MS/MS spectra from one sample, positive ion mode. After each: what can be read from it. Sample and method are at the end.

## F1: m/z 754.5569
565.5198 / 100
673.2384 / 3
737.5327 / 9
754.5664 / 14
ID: phosphatidylglycerol (or its isomer BMP); PG 33:0; C39H77O10P; [M+NH4]+. Eluted at 359 s.
Peak assignments: 565.5198 = C36H69O4+ | 737.5327 = C39H78O10P+ loss of NH3 | 754.5664 = C39H81NO10P+ (precursor)

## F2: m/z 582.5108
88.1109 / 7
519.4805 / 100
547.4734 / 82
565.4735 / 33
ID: Ion C35H68NO5+, likely [M+NH4]+ of C35H64O5; structure open. (p = 0.94). Eluted at 361 s.
Peak assignments: 519.4805 = C34H63O3+ loss of CH5NO2 | 547.4734 = C35H63O4+ loss of H2O + NH3

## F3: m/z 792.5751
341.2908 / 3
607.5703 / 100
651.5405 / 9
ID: Ion formula C42H83NO10P+; adduct and structure open. Class: Glycerophospholipids. (p = 0.93). Eluted at 410 s.
Peak assignments: 607.5703 = C39H75O4+

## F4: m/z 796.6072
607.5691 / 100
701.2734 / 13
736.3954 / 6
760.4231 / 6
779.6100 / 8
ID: Level 3: PG 36:0 | C42H83O10P | [M+NH4]+. Eluted at 410 s.
Peak assignments: 607.5691 = C39H75O4+

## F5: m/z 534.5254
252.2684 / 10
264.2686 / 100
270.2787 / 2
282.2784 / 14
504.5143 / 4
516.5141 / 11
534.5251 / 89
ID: Ion formula C35H68NO2+; adduct and structure open. Class: Sphingolipids. (p = 1.00). Eluted at 426 s.
Peak assignments: 252.2684 = C17H34N+ | 264.2686 = C18H34N+ | 282.2784 = C18H36NO+ | 516.5141 = C35H66NO+ loss of H2O | 534.5251 = C35H68NO2+ (precursor)

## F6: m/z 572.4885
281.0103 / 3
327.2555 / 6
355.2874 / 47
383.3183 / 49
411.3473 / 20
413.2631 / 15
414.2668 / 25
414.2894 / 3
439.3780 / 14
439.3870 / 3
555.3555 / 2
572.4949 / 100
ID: Level 3: TG 30:0 | C33H62O6 | [M+NH4]+. Only the total of carbons and double bonds is known. Eluted at 432 s.
Peak assignments: 327.2555 = C19H35O4+ | 383.3183 = C23H43O4+ | 411.3473 = C25H47O4+ | 439.3780 = C27H51O4+ | 572.4949 = C33H66NO6+ (precursor)

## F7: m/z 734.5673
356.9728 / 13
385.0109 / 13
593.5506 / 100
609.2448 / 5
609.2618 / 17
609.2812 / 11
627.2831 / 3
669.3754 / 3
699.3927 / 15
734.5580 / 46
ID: PE 35:0, C40H80NO8P, [M+H]+; phosphatidylethanolamine by its class-specific fragments. Eluted at 456 s.
Peak assignments: 593.5506 = C38H73O4+

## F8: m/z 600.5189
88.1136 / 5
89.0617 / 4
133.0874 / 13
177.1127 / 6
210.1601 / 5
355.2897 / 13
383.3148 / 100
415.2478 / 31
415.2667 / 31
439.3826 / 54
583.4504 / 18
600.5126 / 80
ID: triacylglycerol; TG 32:0; C35H66O6; [M+NH4]+. Eluted at 466 s.
Peak assignments: 383.3148 = C23H43O4+

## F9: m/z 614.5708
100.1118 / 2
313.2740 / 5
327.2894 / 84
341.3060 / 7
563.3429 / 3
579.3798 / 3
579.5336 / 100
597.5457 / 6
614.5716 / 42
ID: Level 3: DG 17:0_17:0 | C37H72O5 | [M+NH4]+. Eluted at 501 s.
Peak assignments: 313.2740 = C19H37O3+ | 327.2894 = C20H39O3+ | 341.3060 = C21H41O3+ | 579.5336 = C37H71O4+ loss of H2O + NH3 | 597.5457 = C37H73O5+ loss of NH3 | 614.5716 = C37H76NO5+ (precursor)

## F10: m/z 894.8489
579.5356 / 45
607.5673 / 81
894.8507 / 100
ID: Ion C56H112NO6+, likely [M+NH4]+ of C56H108O6; structure open. Class: Glycerolipids. (p = 0.99). Eluted at 666 s.
Peak assignments: 579.5356 = C37H71O4+ | 607.5673 = C39H75O4+ | 894.8507 = C56H112NO6+ (precursor)

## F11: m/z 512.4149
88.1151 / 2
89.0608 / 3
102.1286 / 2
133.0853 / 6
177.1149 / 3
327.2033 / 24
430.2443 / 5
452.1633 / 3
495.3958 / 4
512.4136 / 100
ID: Ion C26H58NO8+, likely [M+NH4]+ of C26H54O8; structure open. Class: Organooxygen compounds. (p = 0.95). Eluted at 942 s.
Peak assignments: 89.0608 = C4H9O2+ | 133.0853 = C6H13O3+ | 177.1149 = C11H15NO+• | 327.2033 = C14H31O8+ | 512.4136 = C26H58NO8+ (precursor)
Structure candidates for C26H54O8 [M+NH4]+, most likely first: Dodecylheptaglycol, CCCCCCCCCCCCOCCOCCOCCOCCOCCOCCOCCO: 0.14 | CCCCCCCCCCC(C)OCCOCCOCCOCCOCCOCCOCCO (in silico): 0.07 | CCCCCCCC(CCCC)OCCOCCOCCOCCOCCOCCOCCO: 0.06 | something else: 0.73

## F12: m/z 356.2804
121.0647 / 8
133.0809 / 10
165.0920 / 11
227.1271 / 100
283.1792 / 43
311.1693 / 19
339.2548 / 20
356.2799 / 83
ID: Ion formula C20H38NO4+; adduct and structure open. (p = 0.91). Eluted at 1076 s.
Peak assignments: 121.0647 = C8H9O+ | 165.0920 = C10H13O2+ | 227.1271 = C12H19O4+ | 339.2548 = C20H35O4+ loss of NH3 | 356.2799 = C20H38NO4+ (precursor)

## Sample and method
Method: QTOF positive mode
Material: lipid standards
Run type: standard
Project: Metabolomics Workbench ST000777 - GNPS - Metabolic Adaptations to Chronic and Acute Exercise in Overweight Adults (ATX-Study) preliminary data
